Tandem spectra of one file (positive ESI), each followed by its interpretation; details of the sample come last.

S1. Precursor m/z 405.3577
Large (>20%) | 57.070 [C4H9+],71.086 [C5H11+],85.102 [C6H13+],89.060,133.086
Small (<20%) | 95.086 [C7H11+],99.117 [C7H15+],177.112,195.123 [C8H19O5+],360.321,387.325
Interpretation: C23H49O5+; most likely C23H48O5 as [M+H]+. No structure assigned. Likely class: Organooxygen compounds. Estimated probability 0.97. Elutes at 8.3 min.
Structure candidates for C23H48O5 [M+H]+, most likely first: 2-[2-[2-(2-pentadecoxyethoxy)ethoxy]ethoxy]ethanol, CCCCCCCCCCCCCCCOCCOCCOCCOCCO (30%); CC(C)CCCC(C)CCCC(C)CCOCCOCCOCCOCCO (4%); something else (66%)

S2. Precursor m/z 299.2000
Large (>20%) | 145.101 [C11H13+],211.148 [C16H19+ loss of C4H8O2],253.195 [C19H25+ loss of CH2O2],299.200 [C20H27O2+ precursor]
Small (<20%) | 69.070 [C5H9+],81.070 [C6H9+],93.070 [C7H9+],95.913,155.085 [C12H11+],159.117 [C12H15+],175.853,197.133 [C15H17+],246.970,287.034
Interpretation: Composition C20H27O2+; not identified further. Likely class: Prenol lipids. Estimated probability 1.00. Elutes at 8.5 min.

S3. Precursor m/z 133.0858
Large (>20%) | 89.002,89.060 [C4H9O2+ loss of C2H4O],98.007
Small (<20%) | 90.001,90.063,93.044,106.065,117.959
Interpretation: Composition C6H13O3+; not identified further. May be an in-source fragment. Estimated probability 1.00. Elutes at 11.7 min.

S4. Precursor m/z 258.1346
Large (>20%) | 216.126,258.135 [C13H16N5O+ precursor]
Small (<20%) | 58.066 [C3H8N+],135.091 [C8H11N2+],136.087 [C7H10N3+],148.087 [C8H10N3+],174.103 [C10H12N3+ loss of C3H4N2O],175.123 [C11H15N2+ loss of C2HN3O],176.081 [C9H10N3O+ loss of C4H6N2],200.119 [C12H14N3+ loss of CH2N2O],215.130 [C12H15N4+ loss of HNCO],216.092,216.150,241.110
Interpretation: Level 4: C13H15N5O | [M+H]+. Elutes at 11.8 min.

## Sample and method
Source given for the study: C57BL/6N
Mass spectrometer: Q Exactive
Sample: material: rodent bedding; method: C18 reverse phase, positive mode, Q Exactive; extract: methanol-water (1:1); latitude and longitude as deposited: 42.06 N, 87.67 W; time: surgery
Data set: ONR Primary - Stool
Keywords: sleep, GNPS, ONR, Stool, Metabolomics
MassIVE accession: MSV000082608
